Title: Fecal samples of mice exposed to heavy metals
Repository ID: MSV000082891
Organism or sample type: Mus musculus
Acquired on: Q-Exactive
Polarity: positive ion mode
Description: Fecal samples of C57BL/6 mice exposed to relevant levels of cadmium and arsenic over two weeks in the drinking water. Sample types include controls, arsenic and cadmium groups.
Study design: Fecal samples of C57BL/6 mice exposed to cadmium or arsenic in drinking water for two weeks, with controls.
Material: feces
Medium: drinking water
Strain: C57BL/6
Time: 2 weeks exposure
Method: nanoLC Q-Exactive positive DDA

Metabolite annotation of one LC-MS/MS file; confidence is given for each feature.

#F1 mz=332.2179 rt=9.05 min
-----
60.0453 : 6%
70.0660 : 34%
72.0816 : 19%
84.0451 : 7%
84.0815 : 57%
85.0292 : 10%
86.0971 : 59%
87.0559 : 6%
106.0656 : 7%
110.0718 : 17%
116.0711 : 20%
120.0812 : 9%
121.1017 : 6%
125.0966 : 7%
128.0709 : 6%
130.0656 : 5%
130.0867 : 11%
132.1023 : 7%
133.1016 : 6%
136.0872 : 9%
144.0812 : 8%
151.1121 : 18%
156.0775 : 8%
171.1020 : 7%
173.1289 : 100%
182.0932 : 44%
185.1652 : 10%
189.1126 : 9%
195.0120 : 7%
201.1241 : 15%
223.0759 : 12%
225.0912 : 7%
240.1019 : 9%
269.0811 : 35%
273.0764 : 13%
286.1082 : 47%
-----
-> C15H30N3O5+; most likely C15H29N3O5 as [M+H]+. No structure assigned.
Peak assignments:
  201.1241: C9H17N2O3+
  189.1126: C9H17O4+
  185.1652: C10H21N2O+
  182.0932: C8H12N3O2+
  173.1289: C8H17N2O2+
  171.1020: C9H15O3+
  156.0775: C6H10N3O2+
  151.1121: C10H15O+
  144.0812: C10H10N+
  136.0872: C7H10N3+
  133.1016: C10H13+
  132.1023: C6H14NO2+
  130.0867: C6H12NO2+
  130.0656: C9H8N+
  128.0709: C6H10NO2+
  125.0966: C8H13O+
  121.1017: C9H13+
  120.0812: C8H10N+
  116.0711: C5H10NO2+
  110.0718: C5H8N3+
  106.0656: C7H8N+
  87.0559: C3H7N2O+
  86.0971: C5H12N+
  85.0292: C4H5O2+
  84.0815: C5H10N+
  84.0451: C4H6NO+
  72.0816: C4H10N+
  70.0660: C4H8N+
  60.0453: C2H6NO+

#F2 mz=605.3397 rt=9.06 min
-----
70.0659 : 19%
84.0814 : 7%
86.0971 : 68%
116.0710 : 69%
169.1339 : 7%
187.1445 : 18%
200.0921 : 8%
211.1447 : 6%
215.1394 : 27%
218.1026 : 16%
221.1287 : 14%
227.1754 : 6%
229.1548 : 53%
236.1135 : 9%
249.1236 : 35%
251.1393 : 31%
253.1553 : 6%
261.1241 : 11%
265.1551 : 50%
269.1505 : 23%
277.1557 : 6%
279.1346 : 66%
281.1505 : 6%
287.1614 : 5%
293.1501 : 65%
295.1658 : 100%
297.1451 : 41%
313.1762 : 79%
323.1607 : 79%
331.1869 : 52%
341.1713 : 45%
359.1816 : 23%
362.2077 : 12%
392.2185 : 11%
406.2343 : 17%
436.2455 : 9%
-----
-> C27H49N4O11+; most likely C27H48N4O11 as [M+H]+. No structure assigned. Likely class: Carboxylic acids and derivatives.
Peak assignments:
  359.1816: C16H27N2O7+
  341.1713: C16H25N2O6+
  331.1869: C15H27N2O6+
  323.1607: C16H23N2O5+
  313.1762: C15H25N2O5+
  297.1451: C14H21N2O5+
  295.1658: C15H23N2O4+
  293.1501: C15H21N2O4+
  287.1614: C13H23N2O5+
  281.1505: C14H21N2O4+
  279.1346: C14H19N2O4+
  277.1557: C15H21N2O3+
  269.1505: C13H21N2O4+
  265.1551: C14H21N2O3+
  261.1241: C14H17N2O3+
  253.1553: C13H21N2O3+
  251.1393: C13H19N2O3+
  249.1236: C13H17N2O3+
  236.1135: C9H18NO6+
  229.1548: C11H21N2O3+
  227.1754: C12H23N2O2+
  221.1287: C12H17N2O2+
  218.1026: C9H16NO5+
  215.1394: C10H19N2O3+
  211.1447: C11H19N2O2+
  200.0921: C9H14NO4+
  187.1445: C9H19N2O2+
  169.1339: C9H17N2O+
  116.0710: C5H10NO2+
  86.0971: C5H12N+
  84.0814: C5H10N+
  70.0659: C4H8N+

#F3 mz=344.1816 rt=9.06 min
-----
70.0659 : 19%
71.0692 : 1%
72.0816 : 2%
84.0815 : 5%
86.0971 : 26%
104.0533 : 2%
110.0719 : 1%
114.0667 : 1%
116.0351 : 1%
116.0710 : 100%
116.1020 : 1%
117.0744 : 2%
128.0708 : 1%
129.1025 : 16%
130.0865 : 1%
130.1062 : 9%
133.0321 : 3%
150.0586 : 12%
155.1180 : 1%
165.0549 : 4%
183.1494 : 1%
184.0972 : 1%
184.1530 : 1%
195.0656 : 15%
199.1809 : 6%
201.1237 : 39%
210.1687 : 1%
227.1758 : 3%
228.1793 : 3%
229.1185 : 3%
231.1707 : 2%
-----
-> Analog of Valylproline (CC(C)C(N)C(=O)N1CCCC1C(=O)O); mass difference +129.0426, +C5H7NO3. So [M+H]+ of C15H25N3O6. The formula is firmer than the structure.
Peak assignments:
  201.1237: C9H17N2O3+
  184.0972: C9H14NO3+
  130.0865: C6H12NO2+
  129.1025: C6H13N2O+
  116.0710: C5H10NO2+
  86.0971: C5H12N+
  84.0815: C5H10N+
  72.0816: C4H10N+
  70.0659: C4H8N+

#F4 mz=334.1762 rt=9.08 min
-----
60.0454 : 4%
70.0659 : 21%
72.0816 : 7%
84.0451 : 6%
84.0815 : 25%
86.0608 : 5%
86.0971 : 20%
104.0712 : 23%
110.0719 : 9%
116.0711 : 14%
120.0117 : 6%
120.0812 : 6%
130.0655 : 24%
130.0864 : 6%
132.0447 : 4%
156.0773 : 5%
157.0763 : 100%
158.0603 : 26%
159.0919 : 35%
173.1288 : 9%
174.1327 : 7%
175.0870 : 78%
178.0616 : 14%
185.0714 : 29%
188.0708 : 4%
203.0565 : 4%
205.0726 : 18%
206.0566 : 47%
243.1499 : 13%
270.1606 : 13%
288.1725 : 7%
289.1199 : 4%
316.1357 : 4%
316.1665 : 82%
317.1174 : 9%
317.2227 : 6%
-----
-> Composition C17H24N3O4+; not identified further. Likely class: Carboxylic acids and derivatives.
Peak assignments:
  316.1665: C17H22N3O3+
  288.1725: C16H22N3O2+
  270.1606: C16H20N3O+
  243.1499: C15H19N2O+
  206.0566: C9H8N3O3+
  185.0714: C11H9N2O+
  178.0616: C8H8N3O2+
  175.0870: C10H11N2O+
  173.1288: C8H17N2O2+
  159.0919: C10H11N2+
  158.0603: C10H8NO+
  157.0763: C10H9N2+
  156.0773: C6H10N3O2+
  132.0447: C8H6NO+
  130.0864: C6H12NO2+
  130.0655: C9H8N+
  120.0812: C8H10N+
  116.0711: C5H10NO2+
  110.0719: C5H8N3+
  104.0712: C4H10NO2+
  86.0971: C5H12N+
  86.0608: C4H8NO+
  84.0815: C5H10N+
  84.0451: C4H6NO+
  72.0816: C4H10N+
  70.0659: C4H8N+
  60.0454: C2H6NO+

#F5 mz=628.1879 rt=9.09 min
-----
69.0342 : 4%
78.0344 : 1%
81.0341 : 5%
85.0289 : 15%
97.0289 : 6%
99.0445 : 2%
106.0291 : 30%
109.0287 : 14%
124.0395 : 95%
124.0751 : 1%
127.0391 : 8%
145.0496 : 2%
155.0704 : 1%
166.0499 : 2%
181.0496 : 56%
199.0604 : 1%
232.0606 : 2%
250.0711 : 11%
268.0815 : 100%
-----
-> Composition C27H34NO16+; not identified further.
Peak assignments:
  268.0815: C12H14NO6+
  250.0711: C12H12NO5+
  181.0496: C9H9O4+
  127.0391: C6H7O3+
  124.0395: C6H6NO2+
  109.0287: C6H5O2+
  106.0291: C6H4NO+
  97.0289: C5H5O2+
  85.0289: C4H5O2+
  81.0341: C5H5O+
  69.0342: C4H5O+

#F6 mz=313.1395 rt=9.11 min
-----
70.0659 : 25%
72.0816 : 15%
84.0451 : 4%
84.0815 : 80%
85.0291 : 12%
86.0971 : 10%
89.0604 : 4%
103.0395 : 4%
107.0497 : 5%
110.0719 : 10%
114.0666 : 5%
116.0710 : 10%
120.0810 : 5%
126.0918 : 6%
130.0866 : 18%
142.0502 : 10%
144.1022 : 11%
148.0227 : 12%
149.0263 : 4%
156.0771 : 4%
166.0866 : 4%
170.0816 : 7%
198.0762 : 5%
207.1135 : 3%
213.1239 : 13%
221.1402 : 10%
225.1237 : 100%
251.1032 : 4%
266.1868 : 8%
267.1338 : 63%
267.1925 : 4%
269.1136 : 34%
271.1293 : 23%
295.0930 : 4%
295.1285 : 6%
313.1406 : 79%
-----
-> Tentative composition C14H21N2O6+.
Peak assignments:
  313.1406: precursor
  271.1293: C12H19N2O5+
  269.1136: C12H17N2O5+
  267.1338: C13H19N2O4+
  225.1237: C11H17N2O3+
  213.1239: C10H17N2O3+
  198.0762: C9H12NO4+
  170.0816: C8H12NO3+
  144.1022: C7H14NO2+
  142.0502: C6H8NO3+
  130.0866: C6H12NO2+
  126.0918: C7H12NO+
  120.0810: C8H10N+
  116.0710: C5H10NO2+
  107.0497: C7H7O+
  103.0395: C4H7O3+
  86.0971: C5H12N+
  85.0291: C4H5O2+
  84.0815: C5H10N+
  84.0451: C4H6NO+
  72.0816: C4H10N+
  70.0659: C4H8N+

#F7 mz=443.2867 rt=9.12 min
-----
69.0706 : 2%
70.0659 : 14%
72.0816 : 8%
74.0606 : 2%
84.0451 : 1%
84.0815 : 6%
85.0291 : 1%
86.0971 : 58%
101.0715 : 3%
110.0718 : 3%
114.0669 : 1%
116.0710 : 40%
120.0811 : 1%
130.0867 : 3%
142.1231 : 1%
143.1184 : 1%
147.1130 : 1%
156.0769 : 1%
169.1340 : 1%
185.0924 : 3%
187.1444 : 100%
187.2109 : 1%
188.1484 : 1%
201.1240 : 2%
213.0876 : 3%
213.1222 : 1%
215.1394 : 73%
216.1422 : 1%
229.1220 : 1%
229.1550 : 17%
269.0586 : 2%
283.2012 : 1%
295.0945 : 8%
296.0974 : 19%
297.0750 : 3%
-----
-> C21H39N4O6+; most likely C21H38N4O6 as [M+H]+. No structure assigned.
Peak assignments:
  229.1550: C11H21N2O3+
  215.1394: C10H19N2O3+
  187.1444: C9H19N2O2+
  116.0710: C5H10NO2+
  86.0971: C5H12N+
  84.0815: C5H10N+
  72.0816: C4H10N+
  70.0659: C4H8N+
Ranked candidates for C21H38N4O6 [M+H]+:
  0.07 CCC(C)C(NC(=O)C(N)C(C)O)C(=O)NC(C(=O)N1CCCC1C(=O)O)C(C)CC (in silico)
  0.04 CCC(C)C(NC(=O)C(N)C(C)O)C(=O)NC(CC(C)C)C(=O)N1CCCC1C(=O)O (in silico)
  0.89 none of these

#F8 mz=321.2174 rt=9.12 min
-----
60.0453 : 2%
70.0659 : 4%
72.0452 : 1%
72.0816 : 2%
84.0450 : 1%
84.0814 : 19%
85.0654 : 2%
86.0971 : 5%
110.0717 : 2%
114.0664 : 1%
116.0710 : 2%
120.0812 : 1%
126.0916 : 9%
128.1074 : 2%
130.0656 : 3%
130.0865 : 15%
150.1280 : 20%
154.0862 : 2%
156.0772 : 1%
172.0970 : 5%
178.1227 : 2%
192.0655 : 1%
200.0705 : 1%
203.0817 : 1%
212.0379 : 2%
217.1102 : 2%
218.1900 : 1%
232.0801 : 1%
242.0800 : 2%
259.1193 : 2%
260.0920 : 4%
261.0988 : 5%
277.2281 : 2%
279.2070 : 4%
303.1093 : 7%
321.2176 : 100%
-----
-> Level 4: C18H28N2O3 | [M+H]+.
Peak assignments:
  321.2176: precursor
  279.2070: C16H27N2O2+
  277.2281: C17H29N2O+
  217.1102: C13H15NO2+•
  192.0655: C10H10NO3+
  178.1227: C11H16NO+
  172.0970: C8H14NO3+
  154.0862: C8H12NO2+
  150.1280: C10H16N+
  130.0865: C6H12NO2+
  130.0656: C9H8N+
  128.1074: C7H14NO+
  126.0916: C7H12NO+
  120.0812: C8H10N+
  116.0710: C5H10NO2+
  86.0971: C5H12N+
  85.0654: C5H9O+
  84.0814: C5H10N+
  84.0450: C4H6NO+
  72.0816: C4H10N+
  72.0452: C3H6NO+
  70.0659: C4H8N+
  60.0453: C2H6NO+

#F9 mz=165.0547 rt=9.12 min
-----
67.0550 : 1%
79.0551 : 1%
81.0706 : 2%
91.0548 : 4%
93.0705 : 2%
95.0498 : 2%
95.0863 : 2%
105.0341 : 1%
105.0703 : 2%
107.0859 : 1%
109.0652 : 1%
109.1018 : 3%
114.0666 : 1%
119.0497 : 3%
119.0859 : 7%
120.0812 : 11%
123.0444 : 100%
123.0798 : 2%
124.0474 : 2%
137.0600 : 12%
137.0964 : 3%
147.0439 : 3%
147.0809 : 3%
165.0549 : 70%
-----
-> Formula only (level 4): ion C9H9O3+; adduct uncertain.
Peak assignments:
  165.0549: precursor
  137.0600: C8H9O2+
  123.0444: C7H7O2+

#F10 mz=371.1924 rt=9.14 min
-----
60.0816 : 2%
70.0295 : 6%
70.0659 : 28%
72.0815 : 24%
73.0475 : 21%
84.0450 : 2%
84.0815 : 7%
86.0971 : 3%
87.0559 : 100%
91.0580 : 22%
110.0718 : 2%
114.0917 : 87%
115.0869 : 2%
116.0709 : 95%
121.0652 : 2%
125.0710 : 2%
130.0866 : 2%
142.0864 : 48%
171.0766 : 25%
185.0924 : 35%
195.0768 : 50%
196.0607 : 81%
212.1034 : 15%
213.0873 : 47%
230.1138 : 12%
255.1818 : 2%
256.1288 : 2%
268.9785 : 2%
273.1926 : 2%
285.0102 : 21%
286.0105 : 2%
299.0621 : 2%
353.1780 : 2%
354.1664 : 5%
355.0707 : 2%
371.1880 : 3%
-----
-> C16H27N4O6+; most likely C16H26N4O6 as [M+H]+. No structure assigned.
Peak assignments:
  354.1664: C16H24N3O6+
  230.1138: C9H16N3O4+
  213.0873: C9H13N2O4+
  212.1034: C9H14N3O3+
  196.0607: C9H10NO4+
  195.0768: C9H11N2O3+
  185.0924: C8H13N2O3+
  171.0766: C7H11N2O3+
  142.0864: C7H12NO2+
  116.0709: C5H10NO2+
  114.0917: C6H12NO+
  87.0559: C3H7N2O+
  84.0815: C5H10N+
  72.0815: C4H10N+
  70.0659: C4H8N+
  70.0295: C3H4NO+
Ranked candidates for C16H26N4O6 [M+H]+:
  0.10 CC(=O)NC(C(=O)NC(CC(N)=O)C(=O)N1CCCC1C(=O)O)C(C)C (in silico)
  0.90 none of these

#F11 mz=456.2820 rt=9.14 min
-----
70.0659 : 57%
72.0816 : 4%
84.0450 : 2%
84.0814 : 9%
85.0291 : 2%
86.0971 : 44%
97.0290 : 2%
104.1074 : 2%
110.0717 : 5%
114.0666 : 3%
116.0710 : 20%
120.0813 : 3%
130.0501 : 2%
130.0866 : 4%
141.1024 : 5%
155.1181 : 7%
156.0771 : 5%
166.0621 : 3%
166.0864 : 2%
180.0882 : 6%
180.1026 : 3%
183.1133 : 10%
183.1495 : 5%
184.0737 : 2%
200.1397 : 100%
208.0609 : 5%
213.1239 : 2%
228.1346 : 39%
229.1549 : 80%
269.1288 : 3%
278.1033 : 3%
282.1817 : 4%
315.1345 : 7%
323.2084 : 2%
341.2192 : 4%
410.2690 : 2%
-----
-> C21H38N5O6+; most likely C21H37N5O6 as [M+H]+. No structure assigned. Likely class: Polypeptides.
Peak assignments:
  341.2192: C16H29N4O4+
  229.1549: C11H21N2O3+
  228.1346: C10H18N3O3+
  208.0609: C10H10NO4+
  200.1397: C9H18N3O2+
  183.1495: C10H19N2O+
  183.1133: C9H15N2O2+
  156.0771: C6H10N3O2+
  155.1181: C8H15N2O+
  141.1024: C7H13N2O+
  130.0866: C6H12NO2+
  116.0710: C5H10NO2+
  110.0717: C5H8N3+
  86.0971: C5H12N+
  84.0814: C5H10N+
  72.0816: C4H10N+
  70.0659: C4H8N+

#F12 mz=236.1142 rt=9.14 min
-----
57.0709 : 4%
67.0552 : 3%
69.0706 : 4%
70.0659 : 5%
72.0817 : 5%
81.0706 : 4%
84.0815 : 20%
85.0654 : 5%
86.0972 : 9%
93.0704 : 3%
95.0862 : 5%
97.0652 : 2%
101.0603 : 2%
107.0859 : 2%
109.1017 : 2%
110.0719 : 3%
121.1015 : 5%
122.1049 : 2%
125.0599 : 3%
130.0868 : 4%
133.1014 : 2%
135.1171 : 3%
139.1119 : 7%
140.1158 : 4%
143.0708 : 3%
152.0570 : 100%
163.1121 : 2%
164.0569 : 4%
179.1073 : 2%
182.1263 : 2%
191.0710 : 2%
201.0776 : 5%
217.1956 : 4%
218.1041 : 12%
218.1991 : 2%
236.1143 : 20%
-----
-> C10H14N5O2+; most likely C10H13N5O2 as [M+H]+. No structure assigned. Likely class: Imidazopyrimidines.
Peak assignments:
  236.1143: precursor
  218.1041: C10H12N5O+
  201.0776: C10H9N4O+
  152.0570: C5H6N5O+
  130.0868: C6H12NO2+
  95.0862: C7H11+
  85.0654: C5H9O+
  84.0815: C5H10N+
  72.0817: C4H10N+
  70.0659: C4H8N+
  69.0706: C5H9+

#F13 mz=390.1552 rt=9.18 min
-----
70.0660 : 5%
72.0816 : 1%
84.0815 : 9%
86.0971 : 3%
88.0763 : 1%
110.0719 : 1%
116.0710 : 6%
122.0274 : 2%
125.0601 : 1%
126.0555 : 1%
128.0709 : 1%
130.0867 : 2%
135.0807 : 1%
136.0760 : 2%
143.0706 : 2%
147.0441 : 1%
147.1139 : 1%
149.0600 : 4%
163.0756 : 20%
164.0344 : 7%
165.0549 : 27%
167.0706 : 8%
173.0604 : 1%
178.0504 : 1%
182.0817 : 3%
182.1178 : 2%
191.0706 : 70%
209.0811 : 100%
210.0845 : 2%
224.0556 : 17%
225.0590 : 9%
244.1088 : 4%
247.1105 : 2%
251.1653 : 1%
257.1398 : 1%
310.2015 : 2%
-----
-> C20H24NO7+; most likely C20H23NO7 as [M+H]+. No structure assigned.
Peak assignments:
  224.0556: C10H10NO5+
  209.0811: C11H13O4+
  191.0706: C11H11O3+
  167.0706: C9H11O3+
  165.0549: C9H9O3+
  164.0344: C8H6NO3+
  163.0756: C10H11O2+
  149.0600: C9H9O2+
  116.0710: C5H10NO2+
  84.0815: C5H10N+
  70.0660: C4H8N+

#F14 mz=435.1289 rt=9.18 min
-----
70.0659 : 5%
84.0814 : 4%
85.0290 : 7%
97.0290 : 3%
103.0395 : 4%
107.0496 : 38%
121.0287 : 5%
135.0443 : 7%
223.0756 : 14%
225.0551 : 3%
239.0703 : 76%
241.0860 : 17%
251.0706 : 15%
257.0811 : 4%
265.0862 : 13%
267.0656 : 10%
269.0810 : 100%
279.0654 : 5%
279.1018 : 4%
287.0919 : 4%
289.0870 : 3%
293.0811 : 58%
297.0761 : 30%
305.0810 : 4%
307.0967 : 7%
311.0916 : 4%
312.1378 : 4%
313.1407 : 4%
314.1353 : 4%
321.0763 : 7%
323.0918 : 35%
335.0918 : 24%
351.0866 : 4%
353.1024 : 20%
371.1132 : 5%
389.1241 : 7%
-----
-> Composition C21H23O10+; not identified further.
Peak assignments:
  389.1241: C20H21O8+
  371.1132: C20H19O7+
  353.1024: C20H17O6+
  351.0866: C20H15O6+
  335.0918: C20H15O5+
  323.0918: C19H15O5+
  321.0763: C19H13O5+
  307.0967: C19H15O4+
  297.0761: C17H13O5+
  293.0811: C18H13O4+
  269.0810: C16H13O4+
  267.0656: C16H11O4+
  265.0862: C17H13O3+
  251.0706: C16H11O3+
  241.0860: C15H13O3+
  239.0703: C15H11O3+
  223.0756: C15H11O2+
  135.0443: C8H7O2+
  121.0287: C7H5O2+
  107.0496: C7H7O+
  103.0395: C4H7O3+
  85.0290: C4H5O2+

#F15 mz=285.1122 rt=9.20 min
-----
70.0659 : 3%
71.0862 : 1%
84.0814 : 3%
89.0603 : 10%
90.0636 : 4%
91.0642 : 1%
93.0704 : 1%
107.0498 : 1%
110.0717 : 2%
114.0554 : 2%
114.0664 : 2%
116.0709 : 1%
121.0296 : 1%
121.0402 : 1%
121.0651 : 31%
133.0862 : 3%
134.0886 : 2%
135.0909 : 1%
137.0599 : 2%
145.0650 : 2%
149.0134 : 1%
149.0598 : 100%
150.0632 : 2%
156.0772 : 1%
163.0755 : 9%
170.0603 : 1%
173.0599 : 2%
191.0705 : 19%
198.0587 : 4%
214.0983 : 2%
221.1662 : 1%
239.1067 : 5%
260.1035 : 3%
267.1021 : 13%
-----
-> Composition C17H17O4+; not identified further.
Peak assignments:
  267.1021: C17H15O3+
  239.1067: C16H15O2+
  191.0705: C11H11O3+
  163.0755: C10H11O2+
  149.0598: C9H9O2+
  121.0651: C8H9O+

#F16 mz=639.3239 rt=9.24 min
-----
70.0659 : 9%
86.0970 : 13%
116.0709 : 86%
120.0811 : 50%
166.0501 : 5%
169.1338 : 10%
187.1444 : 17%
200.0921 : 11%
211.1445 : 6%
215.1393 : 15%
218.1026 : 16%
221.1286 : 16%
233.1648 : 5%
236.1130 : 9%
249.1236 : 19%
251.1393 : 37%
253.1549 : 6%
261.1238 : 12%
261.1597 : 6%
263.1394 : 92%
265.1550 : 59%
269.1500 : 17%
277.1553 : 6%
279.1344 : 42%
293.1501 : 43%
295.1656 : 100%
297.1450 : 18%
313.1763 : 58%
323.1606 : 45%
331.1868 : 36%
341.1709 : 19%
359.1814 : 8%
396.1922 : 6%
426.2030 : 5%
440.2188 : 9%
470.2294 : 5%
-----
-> C30H47N4O11+; most likely C30H46N4O11 as [M+H]+. No structure assigned. Likely class: Carboxylic acids and derivatives.
Peak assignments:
  359.1814: C16H27N2O7+
  341.1709: C16H25N2O6+
  331.1868: C15H27N2O6+
  323.1606: C16H23N2O5+
  313.1763: C15H25N2O5+
  297.1450: C14H21N2O5+
  295.1656: C15H23N2O4+
  293.1501: C15H21N2O4+
  279.1344: C14H19N2O4+
  277.1553: C15H21N2O3+
  269.1500: C13H21N2O4+
  265.1550: C14H21N2O3+
  263.1394: C14H19N2O3+
  261.1597: C15H21N2O2+
  261.1238: C14H17N2O3+
  253.1549: C13H21N2O3+
  251.1393: C13H19N2O3+
  249.1236: C13H17N2O3+
  236.1130: C9H18NO6+
  233.1648: C14H21N2O+
  221.1286: C12H17N2O2+
  218.1026: C9H16NO5+
  215.1393: C10H19N2O3+
  211.1445: C11H19N2O2+
  200.0921: C9H14NO4+
  187.1444: C9H19N2O2+
  169.1338: C9H17N2O+
  166.0501: C8H8NO3+
  120.0811: C8H10N+
  116.0709: C5H10NO2+
  86.0970: C5H12N+
  70.0659: C4H8N+
Ranked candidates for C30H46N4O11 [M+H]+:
  0.18 CC(C)CC(NC(=O)C(NCC(=O)C(O)C(O)C(O)CO)C(C)O)C(=O)NC(Cc1ccccc1)C(=O)N1CCCC1C(=O)O (in silico)
  0.82 none of these

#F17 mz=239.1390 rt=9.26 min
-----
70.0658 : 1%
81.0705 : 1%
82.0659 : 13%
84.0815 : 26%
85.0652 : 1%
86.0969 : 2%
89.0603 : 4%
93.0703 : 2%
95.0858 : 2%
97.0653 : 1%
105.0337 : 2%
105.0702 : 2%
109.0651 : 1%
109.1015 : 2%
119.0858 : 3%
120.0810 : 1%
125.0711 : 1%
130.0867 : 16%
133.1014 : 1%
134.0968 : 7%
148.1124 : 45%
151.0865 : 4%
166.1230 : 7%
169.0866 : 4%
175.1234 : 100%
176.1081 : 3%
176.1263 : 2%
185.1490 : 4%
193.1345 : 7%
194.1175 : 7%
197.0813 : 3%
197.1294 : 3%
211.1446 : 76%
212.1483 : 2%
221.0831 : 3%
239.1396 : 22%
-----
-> Tentative composition C12H19N2O3+. Likely class: Carboxylic acids and derivatives.
Peak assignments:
  239.1396: precursor
  211.1446: C11H19N2O2+
  194.1175: C11H16NO2+
  193.1345: C11H17N2O+
  175.1234: C11H15N2+
  166.1230: C10H16NO+
  151.0865: C8H11N2O+
  148.1124: C10H14N+
  134.0968: C9H12N+
  130.0867: C6H12NO2+
  84.0815: C5H10N+
  82.0659: C5H8N+
Ranked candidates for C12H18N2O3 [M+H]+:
  0.19 2-amino-6-(2-formyl-5-methylpyrrol-1-yl)hexanoic acid, Cc1ccc(C=O)n1CCCCC(N)C(=O)O (in silico)
  0.81 none of these

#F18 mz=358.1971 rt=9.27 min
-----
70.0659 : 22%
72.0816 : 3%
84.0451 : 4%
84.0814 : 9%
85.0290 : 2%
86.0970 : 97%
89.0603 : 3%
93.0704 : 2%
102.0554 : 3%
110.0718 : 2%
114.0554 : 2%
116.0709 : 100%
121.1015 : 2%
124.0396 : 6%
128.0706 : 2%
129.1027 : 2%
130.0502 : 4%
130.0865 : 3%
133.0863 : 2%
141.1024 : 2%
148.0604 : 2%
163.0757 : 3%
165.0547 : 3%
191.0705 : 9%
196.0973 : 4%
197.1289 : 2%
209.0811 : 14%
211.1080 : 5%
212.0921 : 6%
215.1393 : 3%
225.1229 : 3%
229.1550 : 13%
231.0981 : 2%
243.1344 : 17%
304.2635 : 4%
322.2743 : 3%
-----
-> C16H28N3O6+; most likely C16H27N3O6 as [M+H]+. No structure assigned. Likely class: Carboxylic acids and derivatives.
Peak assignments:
  243.1344: C11H19N2O4+
  229.1550: C11H21N2O3+
  212.0921: C10H14NO4+
  211.1080: C10H15N2O3+
  209.0811: C11H13O4+
  191.0705: C11H11O3+
  124.0396: C6H6NO2+
  116.0709: C5H10NO2+
  86.0970: C5H12N+
  84.0814: C5H10N+
  84.0451: C4H6NO+
  70.0659: C4H8N+
Ranked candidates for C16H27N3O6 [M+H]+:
  0.12 CCC(C)C(NC(=O)C(CO)NC(C)=O)C(=O)N1CCCC1C(=O)O (in silico)
  0.88 none of these
